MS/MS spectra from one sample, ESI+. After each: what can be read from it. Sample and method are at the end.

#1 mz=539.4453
strong (>30%): 521.435 [C36H57O2+ loss of H2O] 145.101 [C11H13+] 81.070 [C6H9+] 67.055 [C5H7+] 109.101 [C8H13+] 201.164 [C15H21+] 95.085 [C7H11+] 187.148 [C14H19+]
medium (5-30%): 539.446 [C36H59O3+ precursor] 131.085 [C10H11+] 69.070 [C5H9+] 199.148 [C15H19+] 83.086 [C6H11+] 159.117 [C12H15+] 157.101 [C12H13+] 211.148 [C16H19+] 185.132 [C14H17+] 143.085 [C11H11+]
Call: Tentative composition C36H59O3+. Elutes at 6.4 min.

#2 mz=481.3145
strong (>30%): 293.211 [C18H29O3+] 445.295 [C27H41O5+ loss of 2 H2O] 275.200 [C18H27O2+] 427.285 [C27H39O4+ loss of 3 H2O] 463.305 [C27H43O6+ loss of H2O] 125.096 [C8H13O+] 97.101 [C7H13+] 481.319 [C27H45O7+ precursor] 296.259
medium (5-30%): 81.070 [C6H9+] 95.085 [C7H11+] 107.086 [C8H11+] 109.065 [C7H9O+] 67.055 [C5H7+] 83.086 [C6H11+] 247.206 [C17H27O+] 165.128 [C11H17O+] 93.070 [C7H9+]
Call: Composition C27H45O7+; not identified further. Elutes at 6.0 min.

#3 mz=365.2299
strong (>30%): 365.229 [C19H34NaO5+ precursor] 221.115 [C11H18NaO3+] 235.130 [C12H20NaO3+] 277.141 [C14H22NaO4+ loss of C5H12O]
medium (5-30%): 191.104 [C10H16NaO2+] 263.125 [C13H20NaO4+] 96.018 331.224 81.070 [C6H9+] 109.101 [C8H13+] 95.086 [C7H11+] 219.135 [C12H20NaO2+] 67.055 [C5H7+] 205.121 [C11H18NaO2+] 291.156 [C15H24NaO4+ loss of C4H10O] 109.026 [C4H6NaO2+] 347.254
weak (<5%): 165.089 [C8H14NaO2+]
Call: Likely formula C19H34O5 ([M+Na]+, ion C19H34NaO5+). Elutes at 6.7 min.

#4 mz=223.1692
strong (>30%): 95.085 [C7H11+] 81.070 [C6H9+] 67.055 [C5H7+] 109.101 [C8H13+]
medium (5-30%): 121.101 107.085 [C8H11+] 223.169 [C14H23O2+ precursor] 191.106 187.148 [C14H19+ loss of 2 H2O] 93.070 [C7H9+] 149.096 [C10H13O+ loss of C4H10O] 79.054 [C6H7+] 145.101 [C11H13+ loss of C3H10O2] 163.148 [C12H19+ loss of C2H4O2] 131.085 95.049 163.112 [C11H15O+ loss of C3H8O] 205.159
Call: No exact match. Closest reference: FA 17:2;O ([M+H-H2O]+ 265.2162), shifted by -42.0470 (-C3H6). That gives C14H23O2+. Treat the relationship as a lead only. Elutes at 6.3 min.

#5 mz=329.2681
strong (>30%): 81.070 [C6H9+] 95.085 [C7H11+] 67.055 [C5H7+] 121.101 279.232 [C18H31O2+ loss of CH6O2] 109.101 [C8H13+] 97.101 [C7H13+] 107.085 [C8H11+] 93.070 [C7H9+] 147.117 [C11H15+] 69.070 [C5H9+] 139.111 [C9H15O+] 135.116 [C10H15+]
medium (5-30%): 125.096 [C8H13O+] 123.117 [C9H15+] 83.086 [C6H11+] 79.054 [C6H7+] 131.085 [C10H11+]
Call: Likely formula C19H36O4 ([M+H]+, ion C19H37O4+). Likely class: Fatty Acyls. Elutes at 6.6 min.

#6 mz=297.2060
strong (>30%): 67.055 [C5H7+] 109.101 [C8H13+] 81.070 [C6H9+] 297.203 [C17H29O4+ precursor] 97.101 [C7H13+] 125.096 [C8H13O+] 189.112 57.070 [C4H9+] 107.086 [C8H11+] 93.070 [C7H9+]
medium (5-30%): 127.112 79.054 [C6H7+] 95.086 [C7H11+] 55.055 [C4H7+] 71.086 [C5H11+] 83.086 [C6H11+] 279.227 171.102
Call: Level 3: related to FA 18:3;O, with +O -CH2 (+1.9793 Da). Ion C17H29O4+, neutral C17H28O4. The scaffold is a hypothesis. Elutes at 5.9 min.

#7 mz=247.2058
strong (>30%): 247.206 [C17H27O+ precursor]
medium (5-30%): 95.085 [C7H11+] 67.055 [C5H7+] 124.087 81.070 [C6H9+] 123.080 [C8H11O+] 93.070 [C7H9+] 109.101 [C8H13+] 121.101 229.195 [C17H25+ loss of H2O] 107.085 [C8H11+] 131.086 [C10H11+] 79.054 [C6H7+]
weak (<5%): 133.101 91.054 [C7H7+] 135.117 [C10H15+] 145.101 [C11H13+] 149.132 [C11H17+ loss of C6H10O]
Call: Composition C17H27O+; not identified further. Elutes at 6.4 min.

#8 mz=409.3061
strong (>30%): 130.050 [C5H8NO3+] 129.066 [C5H9N2O2+] 147.076 [C5H11N2O3+] 84.044 [C4H6NO+]
medium (5-30%): 83.060 [C4H7N2+] 101.071 [C4H9N2O+] 81.070 [C6H9+] 95.086 [C7H11+] 67.055 [C5H7+]
weak (<5%): 263.237 [C18H31O+] 102.055 [C4H8NO2+] 109.101 [C8H13+] 245.226 93.070 123.117 97.101 69.070
Call: Likely formula C23H40N2O4 ([M+H]+, ion C23H41N2O4+). Likely class: Carboxylic acids and derivatives. Elutes at 6.5 min.

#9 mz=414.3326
strong (>30%): 133.097 115.087 [C5H11N2O+] 62.060 [C2H8NO+]
medium (5-30%): 282.243 [C17H32NO2+] 72.045 [C3H6NO+] 396.322 [C22H42N3O3+ loss of H2O]
weak (<5%): 254.248 [C16H32NO+] 143.082 186.124
Call: Tentative composition C22H44N3O4+. Elutes at 6.1 min.

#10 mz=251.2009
strong (>30%): 95.086 [C7H11+] 81.070 [C6H9+] 71.086 [C5H11+] 99.080 [C6H11O+] 251.200 [C16H27O2+ precursor] 109.101 [C8H13+] 67.055 [C5H7+] 135.117 [C10H15+]
medium (5-30%): 141.091 93.070 [C7H9+] 107.086 [C8H11+] 121.101 123.117 [C9H15+] 137.096 [C9H13O+] 79.054 [C6H7+] 153.127 [C10H17O+ loss of C6H10O] 233.188 119.086 [C9H11+]
Call: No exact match. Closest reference: FA 18:2;O ([M+H-H2O]+ 279.2319), shifted by -28.0313 (-C2H4). Ion formula C16H27O2+. The scaffold is a hypothesis. Elutes at 6.1 min.

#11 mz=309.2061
strong (>30%): 277.216 81.070 [C6H9+] 93.070 [C7H9+] 67.055 [C5H7+] 95.085 [C7H11+] 107.085 [C8H11+]
medium (5-30%): 69.070 [C5H9+] 79.054 [C6H7+] 95.049 [C6H7O+] 133.101 121.101 147.117 [C11H15+] 109.101 [C8H13+] 119.085 [C9H11+] 105.070 [C8H9+] 83.086 [C6H11+] 135.117 [C10H15+] 91.054 [C7H7+]
Call: Level 3: related to FA 18:3;O, with +O -H2 (+13.9793 Da). Formula C18H28O4, [M+H]+. Probably CH2 oxidized to a carbonyl; the site is not known. Treat the relationship as a lead only. Elutes at 6.5 min.

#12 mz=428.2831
strong (>30%): 166.053 [C5H12NO3S+] 364.285 [C22H38NO3+ loss of CH4OS] 74.024 [C2H4NO2+] 56.050 [C3H6N+] 75.026 [C3H7S+]
medium (5-30%): 149.027 [C5H9O3S+] 318.279 [C21H36NO+] 81.070 [C6H9+] 69.070 [C5H9+] 83.086 [C6H11+] 95.086 [C7H11+] 102.055 [C4H8NO2+] 67.055 [C5H7+] 97.028 [C5H5O2+] 55.055 [C4H7+] 97.101 [C7H13+] 121.101
weak (<5%): 109.101 [C8H13+]
Call: Likely formula C23H41NO4S ([M+H]+, ion C23H42NO4S+). Likely class: Carboxylic acids and derivatives. Elutes at 6.5 min.

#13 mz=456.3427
strong (>30%): 161.092 [C6H13N2O3+] 90.055 [C3H8NO2+]
medium (5-30%): 143.081 [C6H11N2O2+] 296.258 [C18H34NO2+]
weak (<5%): 115.087 268.263
Call: Best formula C24H45N3O5 as [M+H]+; not identified further. Elutes at 6.5 min.

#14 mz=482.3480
strong (>30%): 310.238 [C18H32NO3+]
medium (5-30%): 310.310 [C20H40NO+] 292.227 [C18H30NO2+] 274.217 [C18H28NO+]
weak (<5%): 275.200 [C18H27O2+] 154.122 81.070 93.070 67.055 109.101 95.085 293.210 172.133 482.351 [C27H48NO6+ precursor] 69.070 124.112
Call: Ion C27H48NO6+; neutral C27H47NO6, RDBE 5; structure open. Elutes at 6.6 min.

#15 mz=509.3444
strong (>30%): 509.345 [C27H50NaO7+ precursor]
medium (5-30%): 211.094 [C9H16NaO4+] 321.240 [C18H34NaO3+]
weak (<5%): 95.086 [C7H11+] 81.070 [C6H9+] 107.085 [C8H11+] 109.101 [C8H13+] 97.101 [C7H13+] 121.101 279.232 [C18H31O2+] 93.070 [C7H9+] 67.055 [C5H7+] 149.096 [C10H13O+] 135.117 [C10H15+] 133.101 71.086 [C5H11+] 192.138 147.116 [C11H15+]
Call: Likely formula C27H50O7 ([M+Na]+, ion C27H50NaO7+). Elutes at 6.8 min.

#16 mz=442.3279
strong (>30%): 161.092 [C6H13N2O3+] 90.055 [C3H8NO2+]
medium (5-30%): 282.243 [C17H32NO2+] 143.081 [C6H11N2O2+]
weak (<5%): 115.087 254.248
Call: Tentative composition C23H44N3O5+. Elutes at 6.1 min.

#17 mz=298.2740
strong (>30%): 62.060 [C2H8NO+] 95.085 [C7H11+] 81.070 [C6H9+] 69.070 [C5H9+] 83.086 [C6H11+] 97.101 [C7H13+] 109.101 [C8H13+]
medium (5-30%): 57.070 [C4H9+] 71.086 [C5H11+] 245.226 [C18H29+ loss of 2 H2O + NH3] 67.055 [C5H7+] 298.274 [C18H36NO2+ precursor] 263.237 [C18H31O+ loss of H2O + NH3] 121.101 123.117 [C9H15+] 111.117 [C8H15+] 55.055 [C4H7+] 133.101
Call: NAE 16:1, C18H35NO2, [M+H]+; N-acylethanolamine by its class-specific fragments. The chain is known only by its carbons and double bonds. Elutes at 6.7 min.

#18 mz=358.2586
strong (>30%): 163.112 [C11H15O+] 95.085 [C7H11+] 109.101 [C8H13+] 93.070 [C7H9+] 67.055 [C5H7+] 139.112 [C9H15O+] 81.034 [C5H5O+] 79.054 [C6H7+] 145.101 [C11H13+] 137.096 [C9H13O+] 107.085 [C8H11+] 121.101 125.096 [C8H13O+] 81.070 [C6H9+] 173.096 [C12H13O+] 135.117 [C10H15+] 83.086 [C6H11+] 119.085 [C9H11+]
Call: Tentative composition C19H36NO5+. Elutes at 6.8 min.

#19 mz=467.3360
strong (>30%): 81.070 [C6H9+] 95.085 [C7H11+] 67.055 [C5H7+] 97.101 [C7H13+] 109.101 [C8H13+] 125.096 [C8H13O+]
medium (5-30%): 279.232 [C18H31O2+] 107.085 [C8H11+] 123.117 [C9H15+] 189.112 [C9H17O4+] 83.086 [C6H11+] 93.070 [C7H9+] 137.132 [C10H17+] 55.055 [C4H7+] 69.070 [C5H9+] 121.101 173.132 [C13H17+] 135.117 [C10H15+]
Call: Composition C27H47O6+; not identified further. Likely class: Fatty Acyls. Elutes at 6.5 min.

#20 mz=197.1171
strong (>30%): 81.034 [C5H5O+]
medium (5-30%): 91.054 [C7H7+] 83.049 [C5H7O+] 133.101 179.107 [C11H15O2+ loss of H2O] 69.070 [C5H9+] 67.055 [C5H7+] 97.065 [C6H9O+] 105.070 [C8H9+ loss of C3H8O3] 95.049 [C6H7O+] 83.086 [C6H11+] 81.070 [C6H9+] 197.117 [C11H17O3+ precursor] 161.096 [C11H13O+ loss of 2 H2O] 119.086 [C9H11+ loss of C2H6O3] 55.055 [C4H7+] 151.112 [C10H15O+ loss of CH2O2] 79.054 [C6H7+]
Call: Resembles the [M+H-H2O]+ spectrum of Dihydrojasmonic Acid (CCCCCC1C(=O)CCC1CC(=O)O, m/z 195.1380); the precursor differs by +O -CH2. That gives C11H17O3+. The formula is firmer than the structure. Elutes at 5.9 min.

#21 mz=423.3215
strong (>30%): 161.092 [C6H13N2O3+] 56.050 [C3H6N+] 144.065 [C6H10NO3+] 115.087 [C5H11N2O+] 101.071 [C4H9N2O+] 143.081 [C6H11N2O2+]
medium (5-30%): 363.301 [C22H39N2O2+ loss of C2H4O2]
weak (<5%): 95.085 [C7H11+] 81.070 [C6H9+] 109.101 67.055 97.076 345.289 84.044 98.060 69.070
Call: Likely formula C24H42N2O4 ([M+H]+, ion C24H43N2O4+). Likely class: Carboxylic acids and derivatives. Elutes at 6.7 min.

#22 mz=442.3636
strong (>30%): 147.113 [C6H15N2O2+] 76.076 [C3H10NO+] 129.102 [C6H13N2O+]
medium (5-30%): 296.258 [C18H34NO2+] 58.066 [C3H8N+]
weak (<5%): 424.354
Call: Likely formula C24H47N3O4 ([M+H]+, ion C24H48N3O4+). Likely class: Carboxylic acids and derivatives. Elutes at 6.4 min.

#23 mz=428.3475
strong (>30%): 147.113 [C6H15N2O2+] 76.076 [C3H10NO+] 129.102 [C6H13N2O+]
medium (5-30%): 282.243 [C17H32NO2+] 58.066 [C3H8N+]
weak (<5%): 410.338
Call: Formula C23H45N3O4 ([M+H]+), rings plus double bonds: 3. No structure assigned. Elutes at 6.1 min.

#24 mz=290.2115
strong (>30%): 164.107 [C10H14NO+] 290.211 [C18H28NO2+ precursor] 192.138 [C12H18NO+ loss of C6H10O]
medium (5-30%): 107.086 [C8H11+] 79.054 [C6H7+] 67.055 [C5H7+] 125.096 [C8H13O+] 262.216 [C17H28NO+ loss of CO] 138.128 [C9H16N+] 135.080 [C9H11O+] 97.101 [C7H13+] 153.091 [C9H13O2+] 55.055 [C4H7+]
weak (<5%): 109.101 [C8H13+] 176.143 [C12H18N+] 81.070 [C6H9+] 93.070 [C7H9+] 71.086
Call: Composition C18H28NO2+; not identified further. Elutes at 6.1 min.

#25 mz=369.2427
strong (>30%): 147.080 [C10H11O+] 121.065 [C8H9O+] 369.242 [C24H33O3+ precursor] 173.096 [C12H13O+]
medium (5-30%): 159.080 [C11H11O+] 95.086 [C7H11+] 171.080 [C12H11O+] 121.101 119.086 [C9H11+] 81.070 [C6H9+] 135.117 161.096 [C11H13O+] 187.112 [C13H15O+] 107.086 [C8H11+] 235.169 [C15H23O2+] 109.101 93.070 [C7H9+] 133.101
Call: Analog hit: testolactone | CC12CCC3C(CC=C4CC(=O)C=CC43C)C1CCC(=O)O2 | [M+H]+ | delta +68.0626 | +C5H8. That gives C24H32O3 ([M+H]+). The formula is firmer than the structure. Elutes at 6.0 min.

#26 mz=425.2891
strong (>30%): 81.070 [C6H9+] 95.086 [C7H11+] 97.028 [C5H5O2+] 67.055 [C5H7+] 127.039 [C6H7O3+] 263.237 [C18H31O+] 109.101 [C8H13+] 99.044 [C5H7O2+] 93.070 [C7H9+] 121.101
medium (5-30%): 123.117 [C9H15+] 69.070 [C5H9+] 107.086 [C8H11+] 83.086 [C6H11+] 133.101 119.086 [C9H11+] 147.117 [C11H15+] 109.028 [C6H5O2+]
Call: Composition C24H41O6+; not identified further. Elutes at 6.2 min.

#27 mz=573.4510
strong (>30%): 81.070 [C6H9+] 95.085 [C7H11+] 67.055 [C5H7+] 387.325 [C26H43O2+] 93.070 [C7H9+] 107.085 [C8H11+] 69.070 [C5H9+] 97.101 [C7H13+] 125.096 [C8H13O+] 119.086 [C9H11+] 147.117 [C11H15+] 109.101 [C8H13+] 71.086 [C5H11+] 105.070 [C8H9+] 121.101 83.086 [C6H11+] 277.216 [C18H29O2+] 131.086 [C10H11+]
Call: Tentative composition C36H61O5+. This ion alone may not settle the call. Elutes at 6.5 min.

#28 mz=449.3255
strong (>30%): 431.316 [C27H43O4+ loss of H2O] 449.328 [C27H45O5+ precursor] 413.305 [C27H41O3+ loss of 2 H2O] 97.101 [C7H13+] 125.096 [C8H13O+] 165.127 [C11H17O+] 71.086 [C5H11+] 261.221 [C18H29O+] 81.070 [C6H9+] 67.055 [C5H7+] 107.086 [C8H11+]
medium (5-30%): 95.086 [C7H11+] 109.101 [C8H13+] 93.070 [C7H9+] 55.055 [C4H7+] 83.086 [C6H11+] 99.081 [C6H11O+] 189.112 [C9H17O4+]
Call: Composition C27H45O5+; not identified further. Elutes at 6.0 min.

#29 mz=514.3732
strong (>30%): 113.096 [C7H13O+] 212.164 [C12H22NO2+] 85.101 [C6H13+] 514.375 [C28H52NO7+ precursor] 74.060 [C3H8NO+] 354.264 [C20H36NO4+] 125.096 [C8H13O+] 97.101 [C7H13+] 198.149 [C11H20NO2+]
medium (5-30%): 95.086 [C7H11+] 156.138 [C9H18NO+] 182.117 [C10H16NO2+] 186.149 [C10H20NO2+] 55.055 [C4H7+] 121.101 81.070 [C6H9+] 67.054 [C5H7+] 69.070 [C5H9+]
Call: Tentative composition C28H52NO7+. Elutes at 6.4 min.

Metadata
Source given for the study: environmental samples
Mass spectrometer: Q Exactive
Study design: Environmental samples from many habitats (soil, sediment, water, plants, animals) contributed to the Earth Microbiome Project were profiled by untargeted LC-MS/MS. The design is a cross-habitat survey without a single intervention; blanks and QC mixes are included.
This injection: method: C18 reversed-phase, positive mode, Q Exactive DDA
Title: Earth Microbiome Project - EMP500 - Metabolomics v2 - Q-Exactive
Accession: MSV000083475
